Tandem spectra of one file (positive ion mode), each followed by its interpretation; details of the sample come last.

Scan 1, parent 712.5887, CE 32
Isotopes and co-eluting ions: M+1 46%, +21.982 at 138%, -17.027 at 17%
* 67.0542=48 "C5H7+"
* 69.0698=20 "C5H9+"
* 79.0541=22 "C6H7+"
* 81.0698=54 "C6H9+"
* 91.0541=21 "C7H7+"
* 93.0698=27 "C7H9+"
* 95.0854=41 "C7H11+"
* 109.1010=18 "C8H13+"
* 119.0854=18 "C9H11+"
* 121.1009=17
* 337.2734=100 "C21H37O3+"
* 341.2835=22 "C24H37O+"
* 415.3199=61 "C27H43O3+"
* 695.5613=30 "C45H75O5+ loss of NH3"
Assignment: diacylglycerol; DG 18:2_24:5; C45H74O5; [M+NH4]+. Chain lengths come from the fragments; sn-positions and double-bond positions are open. RT = 8.8 min

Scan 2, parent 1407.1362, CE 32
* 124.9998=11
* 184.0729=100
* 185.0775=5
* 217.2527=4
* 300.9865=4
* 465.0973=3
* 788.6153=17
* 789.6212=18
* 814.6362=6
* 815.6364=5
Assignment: Not annotated. RT = 9.0 min

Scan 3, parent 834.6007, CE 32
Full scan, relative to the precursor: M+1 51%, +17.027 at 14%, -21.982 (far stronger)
* 60.0809=4
* 86.0963=20 "C5H12N+"
* 124.9995=12 "C2H6O4P+"
* 184.0729=100 "C5H15NO4P+"
* 834.6071=26 "C48H85NO8P+ (precursor)"
Assignment: Lipid PC 40:6 (C48H84NO8P, [M+H]+); chains and positions are not fixed. Confidence 0.98. RT = 8.9 min

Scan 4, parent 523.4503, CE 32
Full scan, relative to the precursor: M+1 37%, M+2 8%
* 69.0698=5 "C5H9+"
* 119.0854=4 "C9H11+"
* 123.1166=5
* 145.1010=6 "C11H13+"
* 157.1009=6 "C12H13+"
* 159.1168=4
* 169.1011=6 "C13H13+"
* 171.1166=5 "C13H15+"
* 183.1163=6 "C14H15+"
* 185.1321=6 "C14H17+"
* 197.1321=12 "C15H17+"
* 211.1478=15 "C16H19+"
* 267.2104=100 "C20H27+"
* 523.4502=18 "C36H59O2+ (precursor)"
Assignment: Composition C36H59O2+; not identified further. Confidence 0.96. RT = 9.0 min.
Ranked candidates: 7% CCCCCCCCCCCCCCCC(=O)OCC=C(C)C=CC=C(C)C#CC1=C(C)CCCC1(C)C as [M+H]+ (in silico) | 3% CCCCCCCCCCCCCCCC(=O)OCC=C(C)C(O)C#CC(C)=CCC1=C(C)CCCC1(C)C as [M+H-H2O]+ | 90% none of these

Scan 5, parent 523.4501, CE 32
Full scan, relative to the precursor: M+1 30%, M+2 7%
* 69.0698=6 "C5H9+"
* 119.0853=6 "C9H11+"
* 123.1166=4
* 145.1010=6 "C11H13+"
* 157.1011=6 "C12H13+"
* 169.1008=7 "C13H13+"
* 171.1167=5 "C13H15+"
* 173.1324=4
* 183.1166=8 "C14H15+"
* 185.1321=8 "C14H17+"
* 197.1320=14 "C15H17+"
* 211.1479=17 "C16H19+"
* 267.2105=100 "C20H27+"
* 523.4500=24 "C36H59O2+ (precursor)"
Assignment: Composition C36H59O2+; not identified further. Confidence 0.96. RT = 8.9 min.
Ranked candidates: 7% CCCCCCCCCCCCCCCC(=O)OCC=C(C)C=CC=C(C)C#CC1=C(C)CCCC1(C)C as [M+H]+ (in silico) | 3% CCCCCCCCCCCCCCCC(=O)OCC=C(C)C(O)C#CC(C)=CCC1=C(C)CCCC1(C)C as [M+H-H2O]+ | 90% none of these

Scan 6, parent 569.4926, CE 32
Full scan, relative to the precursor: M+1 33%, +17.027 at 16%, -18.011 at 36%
* 69.0698=13 "C5H9+"
* 81.0698=12 "C6H9+"
* 95.0490=63 "C6H7O+"
* 95.0855=13 "C7H11+"
* 119.0854=13 "C9H11+"
* 145.1009=12 "C11H13+"
* 159.1167=13 "C12H15+"
* 175.1478=12 "C13H19+"
* 197.1317=16 "C15H17+"
* 211.1478=17 "C16H19+"
* 215.1792=14 "C16H23+"
* 267.2104=100 "C20H27+"
* 285.2209=42 "C20H29O+"
* 569.4949=15 "C38H65O3+ (precursor)"
Assignment: Tentative composition C38H65O3+. Confidence 0.86. RT = 8.9 min

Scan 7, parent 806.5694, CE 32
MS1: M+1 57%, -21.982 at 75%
* 60.0808=4
* 86.0963=20 "C5H12N+"
* 124.9995=12 "C2H6O4P+"
* 184.0729=100 "C5H15NO4P+"
* 806.5688=23 "C46H81NO8P+ (precursor)"
Assignment: [M+H]+ of PC 38:6, C46H80NO8P (rule-based lipid annotation). RT = 9.0 min

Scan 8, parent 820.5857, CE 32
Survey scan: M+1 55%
* 57.0700=10 "C4H9+"
* 67.0542=10 "C5H7+"
* 71.0854=8 "C5H11+"
* 79.0541=9 "C6H7+"
* 81.0698=10 "C6H9+"
* 91.0541=11 "C7H7+"
* 93.0698=7 "C7H9+"
* 95.0854=10 "C7H11+"
* 105.0697=6 "C8H9+"
* 109.1009=5 "C8H13+"
* 184.0729=16 "C5H15NO4P+"
* 679.5665=100 "C45H75O4+ loss of C2H8NO4P"
* 680.5689=8
* 820.5934=10 "C47H83NO8P+ (precursor)"
Assignment: Composition C47H83NO8P+; not identified further. Class: Glycerophospholipids. Confidence 0.99. RT = 8.9 min

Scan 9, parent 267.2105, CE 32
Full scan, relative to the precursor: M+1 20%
* 69.0699=5 "C5H9+ loss of C15H18"
* 109.1009=3 "C8H13+ loss of C12H14"
* 123.1161=4
* 143.0852=3 "C11H11+ loss of C9H16"
* 157.1013=6 "C12H13+ loss of C8H14"
* 169.1004=7 "C13H13+ loss of C7H14"
* 171.1167=9 "C13H15+ loss of C7H12"
* 183.1166=9 "C14H15+ loss of C6H12"
* 185.1321=6 "C14H17+ loss of C6H10"
* 197.1320=15 "C15H17+ loss of C5H10"
* 211.1477=12 "C16H19+ loss of C4H8"
* 212.8042=4
* 225.1645=3 "C17H21+ loss of C3H6"
* 267.2105=100 "C20H27+ (precursor)"
Assignment: Composition C20H27+; not identified further. Confidence 1.00. RT = 9.0 min

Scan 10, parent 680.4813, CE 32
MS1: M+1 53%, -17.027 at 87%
* 57.0699=16 "C4H9+"
* 251.0470=3
* 327.0777=43 "C18H16O4P+"
* 383.1399=37 "C22H24O4P+"
* 439.2022=26 "C26H32O4P+"
* 495.2647=73 "C30H40O4P+ loss of C12H27N"
* 551.3269=50 "C34H48O4P+ loss of C8H19N"
* 607.3906=28 "C38H56O4P+ loss of C4H11N"
* 663.4536=100 "C42H64O4P+ loss of NH3"
* 664.4562=3
Assignment: [M+NH4]+ of C42H63O4P: Tris(2,4-di-tert-butylphenyl)phosphate, CC(C)(C)c1ccc(OP(=O)(Oc2ccc(C(C)(C)C)cc2C(C)(C)C)Oc2ccc(C(C)(C)C)cc2C(C)(C)C)c(C(C)(C)C)c1, or an isomer much like it. Class: Organic phosphoric acids and derivatives. Confidence 0.91. RT = 8.8 min.
Ranked candidates for C42H63O4P [M+NH4]+: 42% Tris(2,4-di-tert-butylphenyl)phosphate, CC(C)(C)c1ccc(OP(=O)(Oc2ccc(C(C)(C)C)cc2C(C)(C)C)Oc2ccc(C(C)(C)C)cc2C(C)(C)C)c(C(C)(C)C)c1 | 58% none of these

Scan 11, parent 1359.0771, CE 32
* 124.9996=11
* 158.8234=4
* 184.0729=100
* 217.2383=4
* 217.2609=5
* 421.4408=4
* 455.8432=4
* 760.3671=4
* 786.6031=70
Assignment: Not annotated. RT = 8.8 min

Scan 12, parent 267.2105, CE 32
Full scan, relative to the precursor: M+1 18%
* 69.0697=5 "C5H9+ loss of C15H18"
* 81.0699=6 "C6H9+ loss of C14H18"
* 95.0855=5 "C7H11+ loss of C13H16"
* 109.1010=5 "C8H13+ loss of C12H14"
* 123.1164=5
* 145.1010=6 "C11H13+ loss of C9H14"
* 157.1009=5 "C12H13+ loss of C8H14"
* 169.1009=8 "C13H13+ loss of C7H14"
* 171.1165=6 "C13H15+ loss of C7H12"
* 183.1163=8 "C14H15+ loss of C6H12"
* 185.1313=5 "C14H17+ loss of C6H10"
* 197.1322=13 "C15H17+ loss of C5H10"
* 211.1481=14 "C16H19+ loss of C4H8"
* 267.2106=100 "C20H27+ (precursor)"
Assignment: Composition C20H27+; not identified further. Confidence 1.00. RT = 8.8 min

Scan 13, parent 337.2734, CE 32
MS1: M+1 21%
* 55.0544=7 "C4H7+"
* 57.0336=6 "C3H5O+"
* 67.0542=17 "C5H7+"
* 69.0698=12 "C5H9+"
* 79.0542=4 "C6H7+"
* 81.0698=21 "C6H9+"
* 83.0854=7 "C6H11+"
* 93.0698=4 "C7H9+"
* 95.0854=16 "C7H11+"
* 97.1011=4 "C7H13+"
* 109.1010=7 "C8H13+"
* 121.1010=3
* 123.1167=3
* 337.2733=100 "C21H37O3+ (precursor)"
Assignment: Composition C21H37O3+; not identified further. May be an in-source fragment. Confidence 1.00. RT = 8.9 min

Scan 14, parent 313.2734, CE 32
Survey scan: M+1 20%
* 55.0543=2 "C4H7+"
* 57.0336=7 "C3H5O+"
* 57.0700=19 "C4H9+"
* 67.0541=4 "C5H7+"
* 69.0698=4 "C5H9+"
* 71.0854=14 "C5H11+"
* 81.0697=6 "C6H9+"
* 83.0853=6 "C6H11+"
* 85.1010=9 "C6H13+"
* 91.0540=4 "C7H7+"
* 95.0854=9 "C7H11+"
* 109.1009=4 "C8H13+"
* 257.2477=3 "C16H33O2+ loss of C3H4O"
* 313.2734=100 "C19H37O3+ (precursor)"
Assignment: Composition C19H37O3+; not identified further. May be an in-source fragment. Confidence 1.00. RT = 8.9 min

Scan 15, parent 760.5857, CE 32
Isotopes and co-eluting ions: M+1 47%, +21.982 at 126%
* 60.0808=5 "C3H10N+"
* 86.0963=20 "C5H12N+"
* 124.9996=12 "C2H6O4P+"
* 184.0729=100 "C5H15NO4P+"
* 760.5852=22 "C42H83NO8P+ (precursor)"
Assignment: Level 3: PC 34:1 | C42H82NO8P | [M+H]+. Only the total of carbons and double bonds is known. RT = 8.9 min

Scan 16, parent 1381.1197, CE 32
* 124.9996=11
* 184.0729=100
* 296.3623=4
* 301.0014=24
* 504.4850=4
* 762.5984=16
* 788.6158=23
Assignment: No annotation. RT = 9.0 min

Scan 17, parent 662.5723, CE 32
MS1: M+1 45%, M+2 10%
* 67.0542=56 "C5H7+"
* 69.0698=38 "C5H9+"
* 81.0698=62 "C6H9+"
* 83.0854=26 "C6H11+"
* 93.0699=28 "C7H9+"
* 95.0854=61 "C7H11+"
* 109.1010=26 "C8H13+"
* 121.1010=25
* 337.2734=55 "C21H37O3+"
* 339.2892=100 "C21H39O3+"
* 363.2891=68 "C23H39O3+"
* 365.3046=56 "C23H41O3+"
* 627.5351=72 "C41H71O4+ loss of H2O + NH3"
* 645.5462=50 "C41H73O5+ loss of NH3"
Assignment: DG 38:4, C41H72O5, [M+NH4]+; diacylglycerol by its class-specific fragments. RT = 9.0 min

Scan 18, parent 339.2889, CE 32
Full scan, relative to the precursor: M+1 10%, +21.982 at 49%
* 55.0544=7 "C4H7+"
* 57.0336=6 "C3H5O+"
* 57.0700=6 "C4H9+"
* 67.0541=7 "C5H7+"
* 69.0698=17 "C5H9+"
* 81.0697=9 "C6H9+"
* 83.0855=10 "C6H11+"
* 93.0700=3 "C7H9+"
* 95.0854=9 "C7H11+"
* 97.1010=7 "C7H13+"
* 109.1009=5 "C8H13+"
* 121.1009=6
* 135.1164=4 "C10H15+"
* 339.2890=100 "C21H39O3+ (precursor)"
Assignment: Composition C21H39O3+; not identified further. Class: Glycerolipids. May be an in-source fragment. Confidence 1.00. RT = 8.9 min

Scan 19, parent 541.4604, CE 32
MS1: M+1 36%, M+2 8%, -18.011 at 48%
* 69.0698=14 "C5H9+"
* 95.0490=58 "C6H7O+"
* 95.0854=17 "C7H11+"
* 109.0646=17 "C7H9O+"
* 119.0852=21 "C9H11+"
* 133.1009=16 "C10H13+"
* 145.1010=14 "C11H13+"
* 175.1481=13 "C13H19+"
* 197.1318=15 "C15H17+"
* 211.1481=15 "C16H19+"
* 215.1793=17 "C16H23+"
* 267.2104=100 "C20H27+"
* 285.2209=57 "C20H29O+"
* 541.4601=15 "C36H61O3+ (precursor)"
Assignment: Composition C36H61O3+; not identified further. Confidence 0.91. RT = 8.8 min.
Ranked candidates for C36H60O3 [M+H]+: 16% CCCCCCCCCCCCCCCC(=O)OCC=C(C)C=CC=C(C)C=CC12OC1(C)CCCC2(C)C | 84% none of these

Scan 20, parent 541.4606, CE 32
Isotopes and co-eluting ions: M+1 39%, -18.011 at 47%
* 95.0490=58 "C6H7O+"
* 95.0854=13 "C7H11+"
* 109.1010=11 "C8H13+"
* 119.0851=15 "C9H11+"
* 145.1007=15 "C11H13+"
* 159.1167=11 "C12H15+"
* 173.1319=11 "C13H17+"
* 175.1479=13 "C13H19+"
* 197.1320=17 "C15H17+"
* 211.1479=17 "C16H19+"
* 215.1787=15 "C16H23+"
* 267.2104=100 "C20H27+"
* 285.2209=41 "C20H29O+"
* 541.4591=17 "C36H61O3+ (precursor)"
Assignment: Composition C36H61O3+; not identified further. Confidence 0.91. RT = 9.0 min.
Ranked candidates for C36H60O3 [M+H]+: 16% CCCCCCCCCCCCCCCC(=O)OCC=C(C)C=CC=C(C)C=CC12OC1(C)CCCC2(C)C | 84% none of these

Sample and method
Organism: Mus musculus
Instrument: Thermo Q Exactive HF hybrid Orbitrap
Sample: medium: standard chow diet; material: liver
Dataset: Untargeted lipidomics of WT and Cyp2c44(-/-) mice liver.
